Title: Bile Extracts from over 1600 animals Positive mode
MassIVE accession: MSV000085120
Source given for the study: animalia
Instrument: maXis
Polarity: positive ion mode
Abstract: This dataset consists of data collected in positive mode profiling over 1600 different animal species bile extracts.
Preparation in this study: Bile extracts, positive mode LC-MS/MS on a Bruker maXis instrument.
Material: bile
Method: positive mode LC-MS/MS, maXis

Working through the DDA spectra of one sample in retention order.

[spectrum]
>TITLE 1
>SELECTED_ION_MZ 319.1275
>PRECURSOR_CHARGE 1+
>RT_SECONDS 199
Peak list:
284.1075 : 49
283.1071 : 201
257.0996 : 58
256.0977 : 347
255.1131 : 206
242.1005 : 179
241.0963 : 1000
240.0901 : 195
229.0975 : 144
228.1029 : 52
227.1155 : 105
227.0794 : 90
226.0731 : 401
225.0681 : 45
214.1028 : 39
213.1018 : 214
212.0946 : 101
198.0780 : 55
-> C16H19N2O5+; most likely C16H18N2O5 as [M+H]+. No structure assigned. Estimated probability 0.94.
Assigned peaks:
- 283.1071 C16H15N2O3+ loss of 2 H2O
- 256.0977 C15H14NO3+ loss of CH5NO2
- 255.1131 C15H15N2O2+ loss of CH2O2 + H2O
- 241.0963 C14H13N2O2+ loss of C2H6O3
- 240.0901 C14H12N2O2+•
- 229.0975 C13H13N2O2+ loss of C3H6O3
- 226.0731 C13H10N2O2+•
- 213.1018 C13H13N2O+
- 212.0946 C13H12N2O+•
Possible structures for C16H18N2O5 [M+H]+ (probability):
- 0.10 C=CC1=C(C)C(O)(C=C2NC(=O)C(CCC(=O)O)=C2C)NC1=O
- 0.08 C=CC1=C(C)C(=O)NC1(O)C=C1NC(=O)C(CCC(=O)O)=C1C
- 0.05 C=CC1=C(C)C(=O)NC1=CC1(O)NC(=O)C(CCC(=O)O)=C1C
- 0.77 something else

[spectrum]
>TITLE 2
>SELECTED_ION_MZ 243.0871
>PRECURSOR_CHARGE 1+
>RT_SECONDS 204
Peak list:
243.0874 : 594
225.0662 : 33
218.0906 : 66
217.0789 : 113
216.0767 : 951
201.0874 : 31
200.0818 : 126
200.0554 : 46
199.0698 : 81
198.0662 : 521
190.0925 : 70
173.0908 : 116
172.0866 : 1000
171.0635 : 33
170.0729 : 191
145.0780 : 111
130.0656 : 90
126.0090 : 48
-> [M+H]+, C12H10N4O2, n1c2cc(C)c(C)cc2nc2[nH]c(=O)[nH]c(=O)c12, lumichrome [level 2].
Assigned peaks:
- 243.0874 C12H11N4O2+ (precursor)
- 216.0767 C11H10N3O2+ loss of HCN
- 200.0818 C11H10N3O+ loss of HNCO
- 198.0662 C11H8N3O+ loss of CH3NO
- 172.0866 C10H10N3+ loss of C2HNO2
- 130.0656 C9H8N+

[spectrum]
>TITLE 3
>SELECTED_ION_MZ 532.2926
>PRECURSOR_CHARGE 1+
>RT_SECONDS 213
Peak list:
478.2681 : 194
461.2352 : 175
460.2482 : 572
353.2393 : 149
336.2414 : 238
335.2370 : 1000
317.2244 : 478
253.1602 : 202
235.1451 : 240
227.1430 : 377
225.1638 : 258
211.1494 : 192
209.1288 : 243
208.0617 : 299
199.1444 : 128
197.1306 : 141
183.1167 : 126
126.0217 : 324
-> C26H46NO8S+; most likely C26H45NO8S as [M+H]+. No structure assigned. Likely class: Steroids and steroid derivatives. Estimated probability 0.96.
Assigned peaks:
- 461.2352 C26H37O5S+ loss of H9NO3
- 335.2370 C24H31O+
- 317.2244 C24H29+
- 253.1602 C15H25OS+
- 227.1430 C16H19O+
- 225.1638 C17H21+
- 183.1167 C14H15+
- 126.0217 C2H8NO3S+
Possible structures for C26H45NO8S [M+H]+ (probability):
- 0.04 CC(CCC(=O)NCCS(=O)(=O)O)C1CCC2(O)C3C(O)CC4CC(O)CC(O)C4(C)C3CCC12C
- 0.03 CC(CCC(=O)NCCS(=O)(=O)O)C1CCC2C3C(O)C(O)C4CC(O)CCC4(C)C3CC(O)C12C (in silico)
- 0.03 CC(CCC(=O)NCCS(=O)(=O)O)C1CCC2C3C(O)CC4CC(O)CC(O)C4(C)C3CC(O)C12C (in silico)
- 0.90 something else

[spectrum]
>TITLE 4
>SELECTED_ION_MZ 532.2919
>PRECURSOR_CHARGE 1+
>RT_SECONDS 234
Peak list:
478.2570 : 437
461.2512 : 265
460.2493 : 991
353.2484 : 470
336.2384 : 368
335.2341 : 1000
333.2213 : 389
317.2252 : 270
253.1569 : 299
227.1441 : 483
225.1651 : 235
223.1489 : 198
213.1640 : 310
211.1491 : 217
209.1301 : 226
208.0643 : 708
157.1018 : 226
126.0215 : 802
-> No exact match. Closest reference: a known compound, CC(CCC(=O)NCCS(=O)(=O)O)C1CCC2C3C(O)CC4CC(=O)CCC4(C)C3CC(O)C12C ([M+H]+ 514.2833), shifted by +18.0106 (+H2O). Ion formula C26H46NO8S+. Treat the relationship as a lead only.
Assigned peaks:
- 460.2493 C26H38NO4S+ loss of H8O4
- 335.2341 C24H31O+
- 317.2252 C24H29+
- 253.1569 C18H21O+
- 225.1651 C14H25S+
- 223.1489 C17H19+
- 208.0643 C7H14NO4S+
- 157.1018 C12H13+
- 126.0215 C2H8NO3S+

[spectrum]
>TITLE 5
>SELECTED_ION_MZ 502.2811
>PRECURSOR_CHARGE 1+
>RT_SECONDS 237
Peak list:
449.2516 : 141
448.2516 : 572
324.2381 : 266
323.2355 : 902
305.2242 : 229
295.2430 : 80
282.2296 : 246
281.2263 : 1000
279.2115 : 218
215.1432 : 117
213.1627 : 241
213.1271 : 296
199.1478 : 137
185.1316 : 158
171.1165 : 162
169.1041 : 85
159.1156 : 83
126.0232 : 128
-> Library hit: C12C(O)CC3CC(O)CCC3(C)C1CC(O)C1(C)C(C(C)CC(=O)NCCS(=O)(=O)O)CCC21; C25H43NO7S; [M+H]+. A positional isomer or stereoisomer could give the same spectrum.
Assigned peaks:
- 448.2516 C25H38NO4S+ loss of 3 H2O
- 323.2355 C23H31O+
- 305.2242 C23H29+
- 215.1432 C15H19O+
- 213.1627 C16H21+
- 213.1271 C15H17O+
- 199.1478 C15H19+
- 185.1316 C14H17+
- 171.1165 C13H15+
- 169.1041 C10H17S+
- 159.1156 C12H15+

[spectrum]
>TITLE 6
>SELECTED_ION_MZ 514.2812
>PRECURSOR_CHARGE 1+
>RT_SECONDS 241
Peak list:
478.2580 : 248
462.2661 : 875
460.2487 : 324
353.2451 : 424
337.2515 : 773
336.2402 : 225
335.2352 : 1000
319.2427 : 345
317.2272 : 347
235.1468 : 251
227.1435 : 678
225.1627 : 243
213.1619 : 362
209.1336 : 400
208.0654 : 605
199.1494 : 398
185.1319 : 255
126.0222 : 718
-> C26H44NO7S+; most likely C26H43NO7S as [M+H]+. No structure assigned. Estimated probability 0.88.
Assigned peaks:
- 478.2580 C26H40NO5S+ loss of 2 H2O
- 460.2487 C26H38NO4S+ loss of 3 H2O
- 353.2451 C24H33O2+
- 337.2515 C24H33O+
- 335.2352 C24H31O+
- 235.1468 C18H19+
- 227.1435 C16H19O+
- 225.1627 C17H21+
- 213.1619 C16H21+
- 185.1319 C14H17+
- 126.0222 C2H8NO3S+
Possible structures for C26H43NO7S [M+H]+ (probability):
- 0.54 7-oxo-taurodeoxycholate, CC(CCC(=O)NCCS(=O)(=O)O)C1CCC2C3C(=O)CC4CC(O)CCC4(C)C3CC(O)C12C
- 0.46 something else

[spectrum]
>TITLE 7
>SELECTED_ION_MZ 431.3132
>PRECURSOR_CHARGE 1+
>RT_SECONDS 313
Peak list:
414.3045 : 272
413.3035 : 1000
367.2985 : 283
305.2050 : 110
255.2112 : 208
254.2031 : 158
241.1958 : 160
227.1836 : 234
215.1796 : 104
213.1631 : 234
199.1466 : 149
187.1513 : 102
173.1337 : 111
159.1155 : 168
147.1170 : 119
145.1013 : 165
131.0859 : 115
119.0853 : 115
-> C27H43O4+; most likely C27H46O6 as [M+H-2H2O]+. No structure assigned. Likely class: Steroids and steroid derivatives. Estimated probability 0.71.
Assigned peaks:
- 413.3035 C27H41O3+ loss of H2O
- 367.2985 C26H39O+ loss of CH2O2 + H2O
- 255.2112 C19H27+
- 254.2031 C19H26+•
- 241.1958 C18H25+
- 215.1796 C16H23+
- 213.1631 C16H21+
- 199.1466 C15H19+
- 159.1155 C12H15+
- 147.1170 C11H15+
- 145.1013 C11H13+
- 131.0859 C10H11+
- 119.0853 C9H11+
Possible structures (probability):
- 0.12 CC(CCCC(C)(O)C(=O)O)C1CCC2C3C(O)CC4CC(O)CCC4(C)C3CC(O)C12C as [M+H-2H2O]+
- 0.04 CC(=CCCC(C)C1CCC2C3C(O)CC4CC(O)CCC4(C)C3CC(O)C12C)C(=O)O as [M+H-H2O]+
- 0.03 CC(CCC(O)C(C)C(=O)O)C1CCC2C3C(O)CC4CC(O)CCC4(C)C3CC(O)C12C as [M+H-2H2O]+
- 0.81 something else

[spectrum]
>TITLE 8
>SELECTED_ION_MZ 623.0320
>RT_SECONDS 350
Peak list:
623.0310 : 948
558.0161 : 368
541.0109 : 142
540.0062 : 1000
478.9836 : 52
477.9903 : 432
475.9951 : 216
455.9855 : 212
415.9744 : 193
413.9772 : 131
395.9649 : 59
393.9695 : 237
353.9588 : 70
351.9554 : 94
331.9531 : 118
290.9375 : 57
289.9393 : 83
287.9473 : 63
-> Unknown.

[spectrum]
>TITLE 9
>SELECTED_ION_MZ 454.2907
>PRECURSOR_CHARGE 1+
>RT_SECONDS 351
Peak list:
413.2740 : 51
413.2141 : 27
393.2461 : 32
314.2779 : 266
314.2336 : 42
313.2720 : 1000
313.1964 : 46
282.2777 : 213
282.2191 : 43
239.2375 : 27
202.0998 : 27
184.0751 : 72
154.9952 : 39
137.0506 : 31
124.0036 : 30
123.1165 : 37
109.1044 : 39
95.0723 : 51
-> Ion formula C21H45NO7P+; adduct and structure open. Estimated probability 1.00.
Assigned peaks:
- 314.2336 C17H32NO4+
- 313.2720 C19H37O3+
- 282.2777 C18H36NO+
- 282.2191 C13H33NO3P+
- 184.0751 C12H10NO+

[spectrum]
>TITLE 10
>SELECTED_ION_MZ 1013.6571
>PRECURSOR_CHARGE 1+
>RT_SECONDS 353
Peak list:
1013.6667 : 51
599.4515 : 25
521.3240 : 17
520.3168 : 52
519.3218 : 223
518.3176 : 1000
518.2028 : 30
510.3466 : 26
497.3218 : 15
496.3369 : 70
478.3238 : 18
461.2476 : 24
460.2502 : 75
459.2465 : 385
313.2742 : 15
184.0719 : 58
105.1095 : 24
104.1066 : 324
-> Ion formula C48H100N2NaO14P2+; adduct and structure open. Estimated probability 0.99.
Assigned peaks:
- 104.1066 C5H14NO+

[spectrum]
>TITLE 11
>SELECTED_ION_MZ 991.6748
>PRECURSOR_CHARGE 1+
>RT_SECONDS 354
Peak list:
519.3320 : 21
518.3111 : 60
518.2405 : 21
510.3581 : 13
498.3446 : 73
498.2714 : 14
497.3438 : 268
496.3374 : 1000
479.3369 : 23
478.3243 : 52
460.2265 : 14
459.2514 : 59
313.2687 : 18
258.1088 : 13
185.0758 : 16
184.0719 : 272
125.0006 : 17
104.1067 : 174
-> Ion formula C48H101N2O14P2+; adduct and structure open. Estimated probability 0.98.
Assigned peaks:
- 496.3374 C24H51NO7P+
- 184.0719 C5H15NO4P+
- 104.1067 C5H14NO+

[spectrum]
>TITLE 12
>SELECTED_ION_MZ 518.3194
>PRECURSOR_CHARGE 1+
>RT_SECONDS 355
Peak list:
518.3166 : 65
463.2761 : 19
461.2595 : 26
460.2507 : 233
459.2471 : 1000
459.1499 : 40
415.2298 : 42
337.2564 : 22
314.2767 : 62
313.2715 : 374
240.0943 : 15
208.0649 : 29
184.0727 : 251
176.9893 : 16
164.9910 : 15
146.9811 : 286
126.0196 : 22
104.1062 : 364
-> Lipid LPC 16:0 (C24H50NO7P, [M+Na]+); chains and positions are not fixed. Estimated probability 0.95.
Assigned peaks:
- 518.3166 C24H50NNaO7P+ (precursor)
- 459.2471 C21H41NaO7P+ loss of C3H9N
- 313.2715 C19H37O3+
- 146.9811 C2H5NaO4P+
- 104.1062 C5H14NO+

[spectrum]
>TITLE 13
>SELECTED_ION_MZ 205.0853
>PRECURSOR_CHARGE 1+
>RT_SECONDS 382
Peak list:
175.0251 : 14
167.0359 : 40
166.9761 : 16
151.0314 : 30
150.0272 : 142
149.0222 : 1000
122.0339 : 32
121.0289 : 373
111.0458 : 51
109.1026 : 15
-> Ion formula C12H13O3+; adduct and structure open. Estimated probability 0.99.
Assigned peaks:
- 149.0222 C8H5O3+ loss of C4H8
- 121.0289 C7H5O2+ loss of C5H8O
Possible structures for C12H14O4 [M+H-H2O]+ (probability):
- 0.42 Monobutyl phthalate, CCCCOC(=O)c1ccccc1C(=O)O
- 0.58 something else

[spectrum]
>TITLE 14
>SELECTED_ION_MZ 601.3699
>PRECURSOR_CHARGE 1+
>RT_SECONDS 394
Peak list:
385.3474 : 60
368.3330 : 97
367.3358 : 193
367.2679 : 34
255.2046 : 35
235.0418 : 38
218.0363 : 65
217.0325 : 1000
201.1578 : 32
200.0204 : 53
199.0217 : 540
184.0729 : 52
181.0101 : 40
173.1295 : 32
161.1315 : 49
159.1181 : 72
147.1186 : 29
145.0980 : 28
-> C33H54NaO8+; most likely C33H54O8 as [M+Na]+. No structure assigned. Estimated probability 0.90.
Assigned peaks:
- 385.3474 C27H45O+
- 367.3358 C27H43+
- 199.0217 C6H8NaO6+
- 161.1315 C12H17+

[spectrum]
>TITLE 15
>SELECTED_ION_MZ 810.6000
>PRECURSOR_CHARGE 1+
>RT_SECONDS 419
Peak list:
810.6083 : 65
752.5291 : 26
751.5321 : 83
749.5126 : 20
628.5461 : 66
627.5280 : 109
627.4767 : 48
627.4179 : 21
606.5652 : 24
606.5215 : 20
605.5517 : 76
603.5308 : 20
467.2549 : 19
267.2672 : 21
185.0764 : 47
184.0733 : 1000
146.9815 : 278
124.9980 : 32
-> Ion formula C44H86NNaO8P+; adduct and structure open. Likely class: Glycerophospholipids. Estimated probability 0.95.
Assigned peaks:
- 146.9815 C2H5NaO4P+

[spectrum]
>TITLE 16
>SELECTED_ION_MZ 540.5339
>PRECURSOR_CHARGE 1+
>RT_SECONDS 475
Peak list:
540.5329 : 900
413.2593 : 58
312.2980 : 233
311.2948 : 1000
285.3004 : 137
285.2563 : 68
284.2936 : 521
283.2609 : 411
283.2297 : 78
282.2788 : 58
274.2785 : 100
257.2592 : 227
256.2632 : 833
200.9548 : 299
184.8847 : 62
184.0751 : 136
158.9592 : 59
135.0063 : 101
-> Ion formula C34H70NO3+; adduct and structure open. Estimated probability 0.99.
Assigned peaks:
- 540.5329 C34H70NO3+ (precursor)
- 311.2948 C20H39O2+
- 285.2563 C21H33+
- 284.2936 C18H38NO+
- 283.2609 C18H35O2+
- 282.2788 C18H36NO+
- 256.2632 C16H34NO+

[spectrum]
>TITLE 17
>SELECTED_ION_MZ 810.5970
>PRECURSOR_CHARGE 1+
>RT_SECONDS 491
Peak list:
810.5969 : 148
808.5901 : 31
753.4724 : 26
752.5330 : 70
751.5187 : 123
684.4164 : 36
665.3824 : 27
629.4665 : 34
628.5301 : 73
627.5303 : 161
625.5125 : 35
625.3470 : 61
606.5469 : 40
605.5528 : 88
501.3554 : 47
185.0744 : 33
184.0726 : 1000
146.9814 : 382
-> Ion formula C44H86NNaO8P+; adduct and structure open. Estimated probability 0.95.
Assigned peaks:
- 751.5187 C41H77NaO8P+ loss of C3H9N
- 606.5469 C38H72NO4+
- 146.9814 C2H5NaO4P+

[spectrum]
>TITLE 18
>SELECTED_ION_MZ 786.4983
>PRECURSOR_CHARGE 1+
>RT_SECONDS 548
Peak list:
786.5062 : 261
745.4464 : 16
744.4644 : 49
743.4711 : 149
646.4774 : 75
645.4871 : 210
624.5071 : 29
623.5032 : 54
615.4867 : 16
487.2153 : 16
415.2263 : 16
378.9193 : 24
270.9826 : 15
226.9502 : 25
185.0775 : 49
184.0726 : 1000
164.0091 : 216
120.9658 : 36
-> Ion formula C43H74NNaO8P+; adduct and structure open. Likely class: Glycerophospholipids. Estimated probability 0.98.

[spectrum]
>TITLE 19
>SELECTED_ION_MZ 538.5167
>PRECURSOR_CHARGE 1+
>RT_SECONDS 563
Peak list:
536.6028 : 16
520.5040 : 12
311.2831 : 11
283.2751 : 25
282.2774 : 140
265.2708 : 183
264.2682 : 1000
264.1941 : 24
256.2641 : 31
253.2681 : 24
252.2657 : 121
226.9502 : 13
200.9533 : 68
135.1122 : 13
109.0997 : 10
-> Lipid: Cer 18:1;O2/16:0 (C34H67NO3, [M+H]+).
Assigned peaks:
- 282.2774 C18H36NO+
- 264.2682 C18H34N+

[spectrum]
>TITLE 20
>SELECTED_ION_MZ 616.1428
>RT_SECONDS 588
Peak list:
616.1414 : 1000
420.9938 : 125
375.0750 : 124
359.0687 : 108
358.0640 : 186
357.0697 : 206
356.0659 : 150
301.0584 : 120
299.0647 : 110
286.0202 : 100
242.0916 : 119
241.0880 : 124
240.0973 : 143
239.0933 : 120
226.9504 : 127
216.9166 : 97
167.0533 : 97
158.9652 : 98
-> Not annotated.

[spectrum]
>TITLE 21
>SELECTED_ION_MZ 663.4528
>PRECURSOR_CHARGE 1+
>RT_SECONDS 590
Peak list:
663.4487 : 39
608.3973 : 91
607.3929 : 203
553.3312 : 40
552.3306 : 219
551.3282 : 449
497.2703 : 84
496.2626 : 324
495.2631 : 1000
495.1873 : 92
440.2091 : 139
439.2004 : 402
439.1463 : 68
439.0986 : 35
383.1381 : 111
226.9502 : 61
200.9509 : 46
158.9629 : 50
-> Level 2: Tris(2,4-di-tert-butylphenyl)phosphate | C42H63O4P | [M+H]+ | CC(C)(C)c1ccc(OP(=O)(Oc2ccc(C(C)(C)C)cc2C(C)(C)C)Oc2ccc(C(C)(C)C)cc2C(C)(C)C)c(C(C)(C)C)c1.
Assigned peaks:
- 663.4487 C42H64O4P+ (precursor)
- 607.3929 C38H56O4P+ loss of C4H8
- 551.3282 C34H48O4P+
- 495.2631 C30H40O4P+
- 440.2091 C26H33O4P+•
- 439.2004 C26H32O4P+
- 383.1381 C22H24O4P+

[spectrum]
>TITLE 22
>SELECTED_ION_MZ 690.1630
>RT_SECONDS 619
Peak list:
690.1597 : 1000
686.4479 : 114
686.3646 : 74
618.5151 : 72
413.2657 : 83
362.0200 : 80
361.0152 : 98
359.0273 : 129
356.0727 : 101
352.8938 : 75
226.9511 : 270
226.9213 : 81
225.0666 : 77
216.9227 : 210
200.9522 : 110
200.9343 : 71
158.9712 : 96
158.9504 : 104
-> Not annotated.

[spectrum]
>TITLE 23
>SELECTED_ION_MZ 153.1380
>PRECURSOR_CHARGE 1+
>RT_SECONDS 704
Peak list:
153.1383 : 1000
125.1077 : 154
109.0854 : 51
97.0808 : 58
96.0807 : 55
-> Ion formula C9H17N2+; adduct and structure open. Estimated probability 0.99.
Assigned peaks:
- 153.1383 C9H17N2+ (precursor)
- 125.1077 C7H13N2+ loss of C2H4
- 96.0807 C6H10N+ loss of C3H7N

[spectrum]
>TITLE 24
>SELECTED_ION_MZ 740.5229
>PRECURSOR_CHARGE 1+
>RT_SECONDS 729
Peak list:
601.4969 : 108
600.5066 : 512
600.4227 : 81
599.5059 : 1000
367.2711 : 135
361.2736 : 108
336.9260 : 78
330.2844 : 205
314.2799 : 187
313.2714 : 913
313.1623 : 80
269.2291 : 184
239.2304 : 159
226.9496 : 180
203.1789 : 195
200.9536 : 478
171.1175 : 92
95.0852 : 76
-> [M+H]+ of PE 36:4, C41H74NO8P (rule-based lipid annotation).
Assigned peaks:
- 600.5066 C35H71NO4P+
- 367.2711 C21H37NO4+•
- 361.2736 C23H37O3+
- 313.2714 C19H37O3+
- 203.1789 C15H23+
- 171.1175 C13H15+
- 95.0852 C7H11+

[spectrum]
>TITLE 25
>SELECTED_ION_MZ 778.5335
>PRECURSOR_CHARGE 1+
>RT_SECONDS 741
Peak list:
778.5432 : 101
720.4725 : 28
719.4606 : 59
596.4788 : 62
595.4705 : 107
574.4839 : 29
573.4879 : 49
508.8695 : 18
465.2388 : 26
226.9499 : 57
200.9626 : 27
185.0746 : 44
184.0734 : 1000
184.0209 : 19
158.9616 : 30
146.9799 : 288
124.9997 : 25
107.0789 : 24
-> Lipid PC 36:6 (C44H76NO8P, [M+H]+); chains and positions are not fixed. Estimated probability 0.96.
Assigned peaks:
- 778.5432 C44H77NO8P+ (precursor)
- 719.4606 C41H68O8P+ loss of C3H9N
- 573.4879 C37H65O4+
- 184.0734 C5H15NO4P+
